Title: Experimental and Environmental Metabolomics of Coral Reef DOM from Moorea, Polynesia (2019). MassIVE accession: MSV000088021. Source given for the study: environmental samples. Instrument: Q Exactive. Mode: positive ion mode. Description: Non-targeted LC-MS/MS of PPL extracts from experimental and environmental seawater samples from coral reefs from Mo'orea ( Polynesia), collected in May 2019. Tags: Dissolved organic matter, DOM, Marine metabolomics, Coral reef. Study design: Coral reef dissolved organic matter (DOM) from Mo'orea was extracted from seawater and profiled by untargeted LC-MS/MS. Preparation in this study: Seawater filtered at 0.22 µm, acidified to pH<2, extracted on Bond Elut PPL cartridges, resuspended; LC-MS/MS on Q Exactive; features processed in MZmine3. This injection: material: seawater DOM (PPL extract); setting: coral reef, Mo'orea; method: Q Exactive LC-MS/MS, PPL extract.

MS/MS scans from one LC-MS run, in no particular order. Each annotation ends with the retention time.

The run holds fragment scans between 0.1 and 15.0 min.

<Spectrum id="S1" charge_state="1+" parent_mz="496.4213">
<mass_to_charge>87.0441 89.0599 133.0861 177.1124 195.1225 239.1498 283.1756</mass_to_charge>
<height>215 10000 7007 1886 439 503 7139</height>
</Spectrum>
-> Likely formula C26H54O7 ([M+NH4]+, ion C26H58NO7+). RT = 11.3 min.
Chance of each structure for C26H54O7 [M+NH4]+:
  3,6,9,12,15,18-Hexaoxadotriacontan-1-ol, CCCCCCCCCCCCCCOCCOCCOCCOCCOCCOCCO (0.30)
  CCCCCCCCCCCCC(C)OCCOCCOCCOCCOCCOCCO (in silico) (0.07)
  not listed (0.63)

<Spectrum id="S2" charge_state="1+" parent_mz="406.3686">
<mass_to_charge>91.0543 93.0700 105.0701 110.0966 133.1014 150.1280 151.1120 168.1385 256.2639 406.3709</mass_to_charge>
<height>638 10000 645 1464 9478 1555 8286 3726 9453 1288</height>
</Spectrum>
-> The ion is C26H48NO2+. RT = 11.8 min

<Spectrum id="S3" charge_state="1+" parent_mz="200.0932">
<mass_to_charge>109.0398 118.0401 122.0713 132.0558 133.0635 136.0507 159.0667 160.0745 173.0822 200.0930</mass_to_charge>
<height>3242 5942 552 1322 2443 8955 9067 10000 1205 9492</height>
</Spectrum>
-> Fragment formulas: 173.0822 C9H9N4+, 159.0667 C8H7N4+, 132.0558 C7H6N3+, 122.0713 C6H8N3+, 118.0401 C6H4N3+. The ion is C10H10N5+. RT = 11.7 min

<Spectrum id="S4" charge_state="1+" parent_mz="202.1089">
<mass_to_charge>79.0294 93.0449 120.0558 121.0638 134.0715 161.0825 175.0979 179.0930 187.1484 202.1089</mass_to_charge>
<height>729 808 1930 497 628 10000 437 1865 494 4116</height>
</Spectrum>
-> The ion is C10H12N5+. RT = 11.6 min

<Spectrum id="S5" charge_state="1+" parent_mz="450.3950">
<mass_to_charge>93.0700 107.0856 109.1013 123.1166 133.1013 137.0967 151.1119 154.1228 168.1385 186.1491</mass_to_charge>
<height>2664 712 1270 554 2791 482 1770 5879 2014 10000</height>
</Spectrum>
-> Fragments: 186.1491 C10H20NO2+, 154.1228 C9H16NO+. The ion is C28H52NO3+. RT = 11.7 min

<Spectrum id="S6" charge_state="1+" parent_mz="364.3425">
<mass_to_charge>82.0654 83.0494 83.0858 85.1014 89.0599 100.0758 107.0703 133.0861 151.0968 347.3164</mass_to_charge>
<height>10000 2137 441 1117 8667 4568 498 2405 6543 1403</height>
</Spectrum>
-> The ion is C20H46NO4+. Class: Organooxygen compounds. RT = 11.5 min

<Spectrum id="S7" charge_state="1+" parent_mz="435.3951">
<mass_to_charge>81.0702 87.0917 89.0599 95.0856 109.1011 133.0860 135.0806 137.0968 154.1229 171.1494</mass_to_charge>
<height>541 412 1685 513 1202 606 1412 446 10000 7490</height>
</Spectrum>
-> The ion is C27H51N2O2+. RT = 11.4 min

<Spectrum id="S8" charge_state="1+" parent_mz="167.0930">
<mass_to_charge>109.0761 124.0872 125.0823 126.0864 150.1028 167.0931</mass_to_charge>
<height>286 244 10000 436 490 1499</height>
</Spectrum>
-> Likely formula C7H10N4O ([M+H]+, ion C7H11N4O+). RT = 11.5 min.
Chance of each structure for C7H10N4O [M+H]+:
  CC(=O)Nc1nc(C)nc(C)n1 (in silico) (0.06)
  CC(=O)Nc1nnc(C)c(C)n1 (in silico) (0.05)
  N-[6-(methylamino)pyrimidin-4-yl]acetamide, CNc1cc(NC(C)=O)ncn1 (0.04)
  not listed (0.85)

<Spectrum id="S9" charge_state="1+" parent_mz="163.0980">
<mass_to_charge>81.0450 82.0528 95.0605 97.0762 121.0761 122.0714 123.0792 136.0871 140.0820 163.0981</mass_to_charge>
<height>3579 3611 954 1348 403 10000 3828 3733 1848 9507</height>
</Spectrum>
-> Main product ions: 136.0871 C7H10N3+, 122.0714 C6H8N3+, 121.0761 C7H9N2+, 97.0762 C5H9N2+, 95.0605 C5H7N2+, 81.0450 C4H5N2+. The ion is C8H11N4+. RT = 11.7 min

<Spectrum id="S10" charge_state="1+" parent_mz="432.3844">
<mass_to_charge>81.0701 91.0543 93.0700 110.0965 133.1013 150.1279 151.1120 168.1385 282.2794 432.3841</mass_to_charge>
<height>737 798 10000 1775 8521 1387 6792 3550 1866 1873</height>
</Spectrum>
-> Likely formula C28H49NO2 ([M+H]+, ion C28H50NO2+). RT = 11.5 min

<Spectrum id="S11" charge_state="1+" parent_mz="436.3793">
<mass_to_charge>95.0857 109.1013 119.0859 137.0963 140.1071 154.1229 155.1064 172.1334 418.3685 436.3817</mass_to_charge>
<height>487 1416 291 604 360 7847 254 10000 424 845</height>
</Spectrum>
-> Assigned ions: 172.1334 C9H18NO2+, 154.1229 C9H16NO+, 109.1013 C8H13+. Level 3: related to FA 18:1 amide of gamma-aminobutyric acid, with +C5H8 (+68.0626 Da). That gives C27H49NO3 ([M+H]+). The link is tentative. RT = 11.5 min

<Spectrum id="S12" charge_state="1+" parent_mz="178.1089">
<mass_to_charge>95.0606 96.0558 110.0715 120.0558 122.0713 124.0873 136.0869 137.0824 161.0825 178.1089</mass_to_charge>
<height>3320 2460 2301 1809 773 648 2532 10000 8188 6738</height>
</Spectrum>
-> The ion is C8H12N5+. RT = 11.9 min

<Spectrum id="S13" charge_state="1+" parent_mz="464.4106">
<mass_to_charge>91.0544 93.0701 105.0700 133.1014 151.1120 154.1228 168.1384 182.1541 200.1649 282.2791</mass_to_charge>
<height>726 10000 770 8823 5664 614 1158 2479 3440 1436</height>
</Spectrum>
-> Likely formula C29H53NO3 ([M+H]+, ion C29H54NO3+). RT = 11.8 min

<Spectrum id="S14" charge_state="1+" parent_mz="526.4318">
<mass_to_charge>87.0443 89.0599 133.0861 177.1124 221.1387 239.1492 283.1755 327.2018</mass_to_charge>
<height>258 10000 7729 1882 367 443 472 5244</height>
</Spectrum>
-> Likely formula C27H56O8 ([M+NH4]+, ion C27H60NO8+). Class: Organooxygen compounds. RT = 11.1 min.
Chance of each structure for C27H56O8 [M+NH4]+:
  CCCCCCCCCCCCCOCCOCCOCCOCCOCCOCCOCCO (0.19)
  CCCCCCCCCCCC(C)OCCOCCOCCOCCOCCOCCOCCO (in silico) (0.10)
  not listed (0.71)

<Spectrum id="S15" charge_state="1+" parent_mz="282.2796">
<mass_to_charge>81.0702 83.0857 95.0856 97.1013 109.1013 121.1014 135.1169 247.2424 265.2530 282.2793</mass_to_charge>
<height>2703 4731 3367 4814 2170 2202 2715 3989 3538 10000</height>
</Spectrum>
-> The ion is C18H36NO+. Possibly formed in the source. RT = 11.8 min

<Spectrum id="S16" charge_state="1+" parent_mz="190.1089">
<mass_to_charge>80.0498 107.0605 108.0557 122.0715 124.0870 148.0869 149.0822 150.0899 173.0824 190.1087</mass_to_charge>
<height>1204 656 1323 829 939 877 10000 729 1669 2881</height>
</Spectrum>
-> The ion is C9H12N5+. RT = 11.7 min

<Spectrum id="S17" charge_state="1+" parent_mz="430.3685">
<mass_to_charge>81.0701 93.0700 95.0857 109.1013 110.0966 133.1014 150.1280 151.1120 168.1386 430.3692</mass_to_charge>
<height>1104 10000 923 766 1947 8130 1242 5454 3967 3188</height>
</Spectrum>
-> The ion is C28H48NO2+. RT = 11.5 min

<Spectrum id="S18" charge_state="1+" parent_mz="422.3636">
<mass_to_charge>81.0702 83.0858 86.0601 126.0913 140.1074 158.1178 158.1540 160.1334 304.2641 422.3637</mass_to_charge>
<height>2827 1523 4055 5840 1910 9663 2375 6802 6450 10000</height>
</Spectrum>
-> The ion is C26H48NO3+. RT = 11.8 min
